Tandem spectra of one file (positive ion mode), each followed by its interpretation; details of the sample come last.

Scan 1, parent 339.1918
70.0655	37	C4H8N+
72.0812	41	C4H10N+
84.0810	17	C5H10N+
86.0966	19	C5H12N+
120.0809	25	C8H10N+
129.1023	22	C6H13N2O+
136.0759	21	C8H10NO+
150.0916	33	C9H12NO+ (C8H15NO4 lost)
157.0981	6	C7H13N2O2+ (C10H14O3 lost)
165.0548	6	C9H9O3+ (C8H18N2O2 lost)
166.0862	8	C9H12NO2+ (C8H15NO3 lost)
182.0809	11	C9H12NO3+ (C8H15NO2 lost)
190.1228	53	C12H16NO+ (C5H11NO4 lost)
193.0975	11	C10H13N2O2+ (C7H14O3 lost)
285.1595	100	C17H21N2O2+ (3 H2O lost)
286.1630	7
303.1698	6	C17H23N2O3+ (2 H2O lost)
339.1920	13	C17H27N2O5+ precursor
What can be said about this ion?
Formula C17H26N2O5 ([M+H]+), rings plus double bonds: 6. No structure assigned. It comes off at 1.3 min.

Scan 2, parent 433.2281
70.0655	14	C4H8N+
72.0811	34	C4H10N+
74.0603	9	C3H8NO+
84.0447	7	C4H6NO+
84.0811	13	C5H10N+
86.0966	100	C5H12N+
102.0550	16	C4H8NO2+
110.0718	9	C5H8N3+
120.0658	10	C4H10NO3+
129.1023	8	C6H13N2O+
157.1340	9	C8H17N2O+
173.0922	28	C7H13N2O3+
187.1808	19	C10H23N2O+
188.1837	8
201.0871	37	C8H13N2O4+
201.1237	8	C9H17N2O3+
215.1396	15	C10H19N2O3+
233.1496	27	C10H21N2O4+
Identity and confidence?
Likely formula C18H32N4O8 ([M+H]+, ion C18H33N4O8+). It comes off at 0.9 min.
Possible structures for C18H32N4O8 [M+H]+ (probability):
CC(C)CC(NC(=O)C(CCC(=O)O)NC(=O)C(C)N)C(=O)NC(C(=O)O)C(C)O (in silico), p=7%
CCC(C)C(NC(=O)C(CCC(=O)O)NC(=O)C(C)N)C(=O)NC(C(=O)O)C(C)O (in silico), p=3%
other, p=90%

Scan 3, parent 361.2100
72.0811	31	C4H10N+
74.0603	96	C3H8NO+
84.0445	29	C4H6NO+
84.0809	17	C5H10N+
86.0966	100	C5H12N+
118.0864	19	C5H12NO2+
119.0816	64	C4H11N2O2+
129.1022	18	C6H13N2O+
132.1020	74	C6H14NO2+
140.0707	42	C7H10NO2+
184.1083	33	C8H14N3O2+ (C7H15NO4 lost)
185.0920	26	C8H13N2O3+ (C7H16N2O3 lost)
195.0765	28	C9H11N2O3+ (C6H18N2O3 lost)
203.1024	30	C8H15N2O4+ (C7H14N2O2 lost)
212.1032	36	C9H14N3O3+ (C6H15NO3 lost)
230.1137	60	C9H16N3O4+ (C6H13NO2 lost)
231.0975	20	C9H15N2O5+ (C6H14N2O lost)
343.1979	33	C15H27N4O5+ (H2O lost)
What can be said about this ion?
Likely formula C15H28N4O6 ([M+H]+, ion C15H29N4O6+). It comes off at 1.0 min.

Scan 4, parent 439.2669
70.0655	6	C4H8N+
72.0811	7	C4H10N+
86.0965	4	C5H12N+
120.0808	5	C8H10N+
124.0871	100	C6H10N3+
152.0821	5	C7H10N3O+
181.1086	8	C8H13N4O+
209.1036	34	C9H13N4O2+
304.1766	8	C15H22N5O2+ (C5H13NO3 lost)
322.1875	7	C15H24N5O3+ (C5H11NO2 lost)
439.2667	25	C20H35N6O5+ precursor
What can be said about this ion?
Likely formula C20H34N6O5 ([M+H]+, ion C20H35N6O5+). It comes off at 1.3 min.

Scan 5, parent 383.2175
70.0655	14	C4H8N+
72.0811	20	C4H10N+
84.0810	79	C5H10N+
86.0966	40	C5H12N+
120.0809	17	C8H10N+
136.0758	11	C8H10NO+
164.1071	10	C10H14NO+
176.1072	10	C11H14NO+
189.0871	12	C7H13N2O4+ (C12H18O2 lost)
202.1228	21	C13H16NO+ (C6H15NO5 lost)
204.1385	12	C13H18NO+ (C6H13NO5 lost)
221.1652	9	C13H21N2O+ (C6H10O5 lost)
287.1750	10	C17H23N2O2+ (C2H8O4 lost)
299.1750	100	C18H23N2O2+ (CH8O4 lost)
329.1859	23	C19H25N2O3+ (3 H2O lost)
347.1974	12	C19H27N2O4+ (2 H2O lost)
365.2075	24	C19H29N2O5+ (H2O lost)
383.2176	16	C19H31N2O6+ precursor
What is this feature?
Formula C19H30N2O6 ([M+H]+), rings plus double bonds: 6. No structure assigned. It comes off at 1.5 min.

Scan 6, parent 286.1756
69.0703	6	C5H9+
70.0655	100	C4H8N+
72.0811	44	C4H10N+
84.0445	5	C4H6NO+
84.0809	35	C5H10N+
86.0966	67	C5H12N+
100.0759	6	C5H10NO+ (C8H14N2O3 lost)
116.0707	41	C5H10NO2+ (C8H14N2O2 lost)
120.0807	8	C8H10N+ (C5H14N2O4 lost)
126.0913	6	C7H12NO+ (C6H12N2O3 lost)
127.0867	92	C6H11N2O+ (C7H13NO3 lost)
129.1023	18	C6H13N2O+ (C7H11NO3 lost)
132.1019	5	C6H14NO2+ (C7H10N2O2 lost)
143.1180	12	C7H15N2O+ (C6H9NO3 lost)
155.0817	56	C7H11N2O2+ (C6H13NO2 lost)
173.0925	10	C7H13N2O3+ (C6H11NO lost)
229.1547	18	C11H21N2O3+ (C2H3NO lost)
286.1741	10	C13H24N3O4+ precursor
What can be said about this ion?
Likely formula C13H23N3O4 ([M+H]+, ion C13H24N3O4+). It comes off at 1.4 min.
Possible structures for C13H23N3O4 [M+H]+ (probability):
Gly-Pro-Ile, CCC(C)C(NC(=O)C1CCCN1C(=O)CN)C(=O)O, p=15%
Gly-Pro-Leu, CC(C)CC(NC(=O)C1CCCN1C(=O)CN)C(=O)O, p=10%
other, p=75%

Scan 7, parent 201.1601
72.0448	5	C3H6NO+ (C7H15NO lost)
72.0811	17	C4H10N+ (C6H11NO2 lost)
84.0809	9	C5H10N+ (C5H11NO2 lost)
86.0966	83	C5H12N+ (C5H9NO2 lost)
99.0441	8	C5H7O2+ (C5H14N2 lost)
100.1121	8	C6H14N+ (C4H7NO2 lost)
113.9638	6
114.0915	29	C6H12NO+ (C4H9NO lost)
128.1071	73	C7H14NO+ (C3H7NO lost)
131.1180	29	C6H15N2O+ (C4H6O lost)
131.9744	5
142.1228	35	C8H16NO+ (C2H5NO lost)
145.1337	100	C7H17N2O+ (C3H4O lost)
159.1494	32	C8H19N2O+ (C2H2O lost)
165.0913	4
183.1013	5
183.1496	4	C10H19N2O+ (H2O lost)
201.1599	37	C10H21N2O2+ precursor
Best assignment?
Likely formula C10H20N2O2 ([M+H]+, ion C10H21N2O2+). It comes off at 1.2 min.
Possible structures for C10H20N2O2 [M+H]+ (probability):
CCC(=O)NCCCCCNC(C)=O (in silico), p=12%
other, p=88%

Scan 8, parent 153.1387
72.0811	100	C4H10N+ (C5H7N lost)
82.0653	18	C5H8N+ (C4H9N lost)
95.0492	5
107.0856	4	C8H11+ (CH6N2 lost)
111.0442	6
125.0598	4
136.1122	37	C9H14N+ (NH3 lost)
153.1387	11	C9H17N2+ precursor
What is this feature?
The ion is C9H17N2+. It comes off at 1.3 min.

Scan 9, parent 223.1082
72.0811	7
84.0809	4
86.0966	8
120.0809	100	C8H10N+ phenylalanine immonium
166.0865	55	C9H12NO2+ (*NC(Cc1ccccc1)C(=O)O)
177.1024	20	C10H13N2O+ (CH2O2 lost)
Best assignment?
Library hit: Glycyl-L-phenylalanine; C11H14N2O3; [M+H]+; NCC(=O)NC(Cc1ccccc1)C(=O)O. It comes off at 1.0 min.

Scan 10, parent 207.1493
72.0811	41	C4H10N+ (C8H9NO lost)
91.0542	15	C7H7+ (C5H12N2O lost)
120.0808	13	C8H10N+ (C4H9NO lost)
189.0740	4
190.1226	100	C12H16NO+ (NH3 lost)
191.1261	5
207.1493	28	C12H19N2O+ precursor
Annotation?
The ion is C12H19N2O+. It comes off at 1.0 min.

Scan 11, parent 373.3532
70.0655	12	C4H8N+
72.0811	17	C4H10N+
84.0810	31	C5H10N+
86.0966	36	C5H12N+
129.1023	52	C6H13N2O+
170.1541	43	C10H20NO+
187.1807	100	C10H23N2O+ (C10H22N2O lost)
197.1649	4	C11H21N2O+ (C9H24N2O lost)
199.1806	6	C11H23N2O+ (C9H22N2O lost)
229.1549	7
Identity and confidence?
The ion is C20H45N4O2+. It comes off at 1.5 min.

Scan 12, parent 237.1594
55.0548	2	C4H7+ (C9H14N2O2 lost)
69.0703	2	C5H9+ (C8H12N2O2 lost)
70.0655	6	C4H8N+ (C9H13NO2 lost)
72.0811	15	C4H10N+ (C9H11NO2 lost)
84.0809	13	C5H10N+ (C8H11NO2 lost)
86.0966	20	C5H12N+ (C8H9NO2 lost)
87.0997	2
120.0809	30	C8H10N+ (C5H11NO2 lost)
129.1022	6	C6H13N2O+ (C7H8O lost)
137.1074	13	C8H13N2+ (C5H8O2 lost)
147.1132	2	C6H15N2O2+ (C7H6 lost)
166.0864	29	C9H12NO2+ (C4H9N lost)
167.0895	2
179.1177	2	C10H15N2O+ (C3H6O lost)
191.1195	2
196.1447	6
220.1322	4	C13H18NO2+ (NH3 lost)
237.1600	100	C13H21N2O2+ precursor
Identity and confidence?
Likely formula C13H20N2O2 ([M+H]+, ion C13H21N2O2+). It comes off at 1.2 min.

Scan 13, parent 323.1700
70.0655	55	C4H8N+
72.0811	43	C4H10N+
84.0809	26	C5H10N+
86.0966	65	C5H12N+
107.0492	23	C7H7O+
113.0711	15	C5H9N2O+
115.0866	20	C5H11N2O+
116.0707	25	C5H10NO2+
120.0809	36	C8H10N+
129.1024	18	C6H13N2O+ (C9H10N2O3 lost)
158.0926	44	C6H12N3O2+ (C9H11NO2 lost)
166.0866	20	C9H12NO2+ (C6H11N3O2 lost)
175.1194	22	C6H15N4O2+ (C9H8O2 lost)
238.1918	29
252.2070	25
264.1223	21	C14H18NO4+ (CH5N3 lost)
306.1438	29	C15H20N3O4+ (NH3 lost)
323.1708	100	C15H23N4O4+ precursor
Annotation?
Likely formula C15H22N4O4 ([M+H]+, ion C15H23N4O4+). Class: Carboxylic acids and derivatives. It comes off at 1.0 min.

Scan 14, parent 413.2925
72.0811	13	C4H10N+
190.1227	56	C12H16NO+
207.1494	100	C12H19N2O+
Identity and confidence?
The ion is C24H37N4O2+. Class: Benzene and substituted derivatives. It comes off at 1.1 min.

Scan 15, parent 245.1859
69.0702	4
72.0811	6
84.0809	15
85.0285	9
86.0965	100	C5H12N+ (C7H13NO3 lost)
129.1022	17
130.0863	7
147.1128	5	C6H15N2O2+ (C6H10O lost)
245.1858	12	C12H25N2O3+ precursor
Identity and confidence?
Formula C12H24N2O3, ion [M+H]+. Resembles Leucylleucine (OC(=O)C(CC(C)C)NC(=O)C(N)CC(C)C) but not peak for peak; possibly an isomer. The spectrum does not separate it from H-Leu-Ile-OH (CCC(C)C(NC(=O)C(N)CC(C)C)C(=O)O). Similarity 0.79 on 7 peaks. It comes off at 1.4 min.

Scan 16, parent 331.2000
70.0655	14	C4H8N+
72.0811	51	C4H10N+
84.0810	13	C5H10N+
86.0966	100	C5H12N+
89.0710	12	C3H9N2O+
89.1074	12	C4H13N2+
102.0550	10	C4H8NO2+
132.1020	29	C6H14NO2+ (C8H13N3O3 lost)
143.1068	21	C8H15O2+ (C6H12N4O3 lost)
154.0976	19	C7H12N3O+ (C7H15NO4 lost)
155.0817	19	C7H11N2O2+ (C7H16N2O3 lost)
173.0922	12	C7H13N2O3+ (C7H14N2O2 lost)
182.0926	12	C8H12N3O2+ (C6H15NO3 lost)
183.0765	12	C8H11N2O3+ (C6H16N2O2 lost)
185.1649	13	C10H21N2O+ (C4H6N2O4 lost)
186.1238	20	C8H16N3O2+ (C6H11NO3 lost)
200.1030	15	C8H14N3O3+ (C6H13NO2 lost)
313.1872	13	C14H25N4O4+ (H2O lost)
Identity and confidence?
Likely formula C14H26N4O5 ([M+H]+, ion C14H27N4O5+). It comes off at 0.8 min.
Possible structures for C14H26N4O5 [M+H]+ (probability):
Gln-Ala-Ile, CCC(C)C(NC(=O)C(C)NC(=O)C(N)CCC(N)=O)C(=O)O, p=6%
Gln-Ala-Leu, CC(C)CC(NC(=O)C(C)NC(=O)C(N)CCC(N)=O)C(=O)O, p=5%
other, p=89%

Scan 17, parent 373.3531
70.0655	4	C4H8N+
72.0811	4	C4H10N+
84.0810	5	C5H10N+
86.0966	27	C5H12N+
170.1541	14	C10H20NO+
187.1806	100	C10H23N2O+ (C10H22N2O lost)
188.1840	5
261.0544	6
Best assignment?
The ion is C20H45N4O2+. It comes off at 1.1 min.

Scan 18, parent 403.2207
70.0655	28	C4H8N+
72.0811	100	C4H10N+
84.0446	11	C4H6NO+
84.0810	25	C5H10N+
86.0966	62	C5H12N+
102.0551	22	C4H8NO2+
110.0714	33	C5H8N3+
129.1022	25	C6H13N2O+
132.1020	17	C6H14NO2+
173.0921	22	C7H13N2O3+
187.0717	19	C7H11N2O4+
201.0870	33	C8H13N2O4+
203.1391	21	C9H19N2O3+
209.1395	17
217.1548	15	C10H21N2O3+ (C7H10N2O4 lost)
229.1542	11	C11H21N2O3+ (C6H10N2O4 lost)
237.1346	13
272.1233	12	C11H18N3O5+ (C6H13NO2 lost)
Which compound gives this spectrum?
Likely formula C17H30N4O7 ([M+H]+, ion C17H31N4O7+). It comes off at 1.4 min.

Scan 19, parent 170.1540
55.0548	2	C4H7+ (C6H13NO lost)
71.0859	2	C5H11+ (C5H9NO lost)
72.0811	7	C4H10N+ (C6H10O lost)
81.0701	26	C6H9+ (C4H11NO lost)
86.0965	1	C5H12N+ (C5H8O lost)
99.0805	16	C6H11O+ (C4H9N lost)
109.0650	1
111.0442	2
116.1071	4	C6H14NO+ (C4H6 lost)
128.1071	10	C7H14NO+ (C3H6 lost)
141.0547	3
142.0580	1
170.1541	100	C10H20NO+ precursor
Annotation?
The ion is C10H20NO+. It comes off at 1.5 min.
Possible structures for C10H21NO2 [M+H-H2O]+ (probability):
N-(3-hydroxybutyl)-4-methylpentanamide, CC(C)CCC(=O)NCCC(C)O, p=19%
other, p=81%

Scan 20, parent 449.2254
70.0656	9	C4H8N+
74.0603	14	C3H8NO+
84.0446	8	C4H6NO+
84.0811	7	C5H10N+
86.0966	100	C5H12N+
126.0549	7	C6H8NO2+
129.0659	5	C5H9N2O2+
129.1023	7	C6H13N2O+
171.0764	15	C7H11N2O3+
173.1278	6	C8H17N2O2+
187.1803	6	C10H23N2O+
189.0869	14	C7H13N2O4+
201.1237	9	C9H17N2O3+
215.1398	9	C10H19N2O3+
217.0822	29	C8H13N2O5+
219.1532	6
233.1497	17	C10H21N2O4+
330.1665	7	C14H24N3O6+ (C4H9NO3 lost)
Annotation?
Likely formula C18H32N4O9 ([M+H]+, ion C18H33N4O9+). It comes off at 0.8 min.

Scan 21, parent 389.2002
72.0811	31	C4H10N+
83.0605	18	C4H7N2+
84.0445	54	C4H6NO+
84.0810	14	C5H10N+
86.0966	100	C5H12N+
102.0551	20	C4H8NO2+
129.0659	33	C5H9N2O2+
129.1023	16	C6H13N2O+
132.1020	77	C6H14NO2+
188.0707	12	C11H10NO2+
195.0766	19	C9H11N2O3+ (C7H18N2O4 lost)
212.1032	43	C9H14N3O3+ (C7H15NO4 lost)
213.0872	13	C9H13N2O4+ (C7H16N2O3 lost)
240.0979	29	C10H14N3O4+ (C6H15NO3 lost)
241.0818	15	C10H13N2O5+ (C6H16N2O2 lost)
243.1332	15	C11H19N2O4+ (C5H10N2O3 lost)
258.1082	16	C10H16N3O5+ (C6H13NO2 lost)
371.1934	29	C16H27N4O6+ (H2O lost)
Annotation?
Likely formula C16H28N4O7 ([M+H]+, ion C16H29N4O7+). It comes off at 1.0 min.
Possible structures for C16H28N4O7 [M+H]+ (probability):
Gln-Glu-Leu, CC(C)CC(NC(=O)C(CCC(=O)O)NC(=O)C(N)CCC(N)=O)C(=O)O, p=34%
Gln-Glu-Ile, CCC(C)C(NC(=O)C(CCC(=O)O)NC(=O)C(N)CCC(N)=O)C(=O)O, p=9%
Glu-Gln-Leu, CC(C)CC(NC(=O)C(CCC(N)=O)NC(=O)C(N)CCC(=O)O)C(=O)O, p=8%
other, p=49%

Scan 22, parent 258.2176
72.0811	13	C4H10N+ (C9H18N2O2 lost)
86.0966	100	C5H12N+ (C8H16N2O2 lost)
103.1230	47	C5H15N2+ (C8H13NO2 lost)
128.1071	48	C7H14NO+ (C6H14N2O lost)
156.1022	7	C8H14NO2+ (C5H14N2 lost)
258.2176	50	C13H28N3O2+ precursor
Annotation?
Likely formula C13H27N3O2 ([M+H]+, ion C13H28N3O2+). It comes off at 1.1 min.
Possible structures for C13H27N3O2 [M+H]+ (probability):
CC(=O)NC(CC(C)C)C(=O)NCCCCCN (in silico), p=10%
CCC(C)C(NC(C)=O)C(=O)NCCCCCN (in silico), p=8%
other, p=82%

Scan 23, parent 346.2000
70.0655	20	C4H8N+
72.0811	100	C4H10N+
84.0445	8	C4H6NO+
84.0810	16	C5H10N+
86.0966	43	C5H12N+
102.0549	10	C4H8NO2+
117.1024	9	C5H13N2O+
118.0863	11	C5H12NO2+
120.0809	5	C8H10N+
129.1022	15	C6H13N2O+
136.0758	38	C8H10NO+
137.0795	6
183.1129	17	C9H15N2O2+ (C6H13NO4 lost)
199.1804	5	C11H23N2O+ (C4H5NO5 lost)
201.1234	36	C9H17N2O3+ (C6H11NO3 lost)
211.1083	7	C10H15N2O3+ (C5H13NO3 lost)
228.1341	10	C10H18N3O3+ (C5H10O3 lost)
229.1185	46	C10H17N2O4+ (C5H11NO2 lost)
What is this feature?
Likely formula C15H27N3O6 ([M+H]+, ion C15H28N3O6+). It comes off at 1.3 min.

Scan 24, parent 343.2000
70.0655	96	C4H8N+
72.0812	32	C4H10N+
84.0810	41	C5H10N+
86.0966	100	C5H12N+
116.0707	35	C5H10NO2+
129.1023	45	C6H13N2O+
132.1019	11	C6H14NO2+
141.1023	11	C7H13N2O+
155.0815	13	C7H11N2O2+ (C8H16N2O3 lost)
155.1178	14	C8H15N2O+ (C7H12N2O4 lost)
173.1650	28	C9H21N2O+ (C6H6N2O4 lost)
181.0495	13	C9H9O4+ (C6H18N4O lost)
183.1127	14	C9H15N2O2+ (C6H12N2O3 lost)
200.1395	62	C9H18N3O2+ (C6H9NO3 lost)
228.1350	13	C10H18N3O3+ (C5H9NO2 lost)
229.1550	19	C11H21N2O3+ (C4H6N2O2 lost)
309.1440	9
343.2016	9	C15H27N4O5+ precursor
What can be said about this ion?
Likely formula C15H26N4O5 ([M+H]+, ion C15H27N4O5+). It comes off at 1.4 min.
Possible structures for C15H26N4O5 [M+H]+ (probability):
Asn-Ile-Pro, CCC(C)C(NC(=O)C(N)CC(N)=O)C(=O)N1CCCC1C(=O)O, p=12%
Asn-Leu-Pro, CC(C)CC(NC(=O)C(N)CC(N)=O)C(=O)N1CCCC1C(=O)O, p=6%
other, p=82%

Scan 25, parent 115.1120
55.0548	100	C4H7+ (C3H8O lost)
56.9653	9
59.0497	6	C3H7O+ (C4H8 lost)
69.0703	32	C5H9+ (C2H6O lost)
70.0655	9
71.0859	5	C5H11+ (C2H4O lost)
73.0651	5	C4H9O+ (C3H6 lost)
97.1013	8	C7H13+ (H2O lost)
Which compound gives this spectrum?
Likely formula C7H14O ([M+H]+, ion C7H15O+). It comes off at 1.2 min.
Possible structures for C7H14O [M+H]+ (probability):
3-Methylhexanal, CCCC(C)CC=O, p=15%
4-methyl-2-hexanone, CCC(C)CC(C)=O, p=8%
Heptanal, CCCCCCC=O, p=7%
5-Methyl-2-hexanone, CC(=O)CCC(C)C, p=6%
heptan-2-one, CCCCCC(C)=O, p=6%
other, p=58%

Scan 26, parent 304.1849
70.0655	15	C4H8N+
72.0811	18	C4H10N+
74.0604	41	C3H8NO+
84.0810	13	C5H10N+
86.0966	48	C5H12N+
100.0758	35	C5H10NO+
101.0711	12	C4H9N2O+
110.0601	7	C6H8NO+ (C7H18N2O4 lost)
116.0707	14	C5H10NO2+ (C8H16N2O3 lost)
118.0863	14	C5H12NO2+ (C8H14N2O3 lost)
127.0867	14	C6H11N2O+ (C7H15NO4 lost)
129.1023	8	C6H13N2O+ (C7H13NO4 lost)
132.1020	28	C6H14NO2+ (C7H12N2O3 lost)
145.0973	100	C6H13N2O2+ (C7H13NO3 lost)
159.1130	11	C7H15N2O2+ (C6H11NO3 lost)
173.0923	69	C7H13N2O3+ (C6H13NO2 lost)
203.1394	8	C9H19N2O3+ (C4H7NO2 lost)
233.1498	12	C10H21N2O4+ (C3H5NO lost)
Best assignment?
Likely formula C13H25N3O5 ([M+H]+, ion C13H26N3O5+). It comes off at 1.1 min.
Possible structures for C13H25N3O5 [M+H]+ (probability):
Thr-Ala-Ile, CCC(C)C(NC(=O)C(C)NC(=O)C(N)C(C)O)C(=O)O, p=26%
Thr-Ala-Leu, CC(C)CC(NC(=O)C(C)NC(=O)C(N)C(C)O)C(=O)O, p=9%
other, p=65%

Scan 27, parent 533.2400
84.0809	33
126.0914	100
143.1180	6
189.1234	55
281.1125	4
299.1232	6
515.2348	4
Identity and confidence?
No annotation. It comes off at 1.5 min.

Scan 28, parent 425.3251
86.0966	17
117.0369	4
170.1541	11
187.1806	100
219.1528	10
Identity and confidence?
No annotation. It comes off at 1.0 min.

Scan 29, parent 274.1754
70.0655	11	C4H8N+
72.0811	76	C4H10N+
74.0604	6	C3H8NO+
84.0445	5	C4H6NO+ (C8H18N2O3 lost)
84.0810	19	C5H10N+ (C7H14N2O4 lost)
86.0966	87	C5H12N+ (C7H12N2O4 lost)
115.0867	100	C5H11N2O+ (C7H13NO3 lost)
118.0863	9	C5H12NO2+ (C7H12N2O2 lost)
129.1023	54	C6H13N2O+ (C6H11NO3 lost)
132.1020	54	C6H14NO2+ (C6H10N2O2 lost)
143.0816	59	C6H11N2O2+ (C6H13NO2 lost)
157.0973	15	C7H13N2O2+ (C5H11NO2 lost)
157.1336	11	C8H17N2O+ (C4H7NO3 lost)
173.1651	9	C9H21N2O+ (C3H3NO3 lost)
175.1072	8	C7H15N2O3+ (C5H9NO lost)
203.1392	23	C9H19N2O3+ (C3H5NO lost)
256.1879	10
257.1936	5
Best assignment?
Likely formula C12H23N3O4 ([M+H]+, ion C12H24N3O4+). It comes off at 0.9 min.

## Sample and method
Sample origin: Homo sapiens
Acquired on: Q Exactive
Study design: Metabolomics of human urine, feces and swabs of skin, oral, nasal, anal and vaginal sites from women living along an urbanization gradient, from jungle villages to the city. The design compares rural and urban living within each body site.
Material: feces
Clinical group: healthy
Extract: ethanol-water (9:1)
Method: C18 positive ESI, Q Exactive
Project: Amerindians UrbanizationGradient
Tags: feces, urine, skin, urban
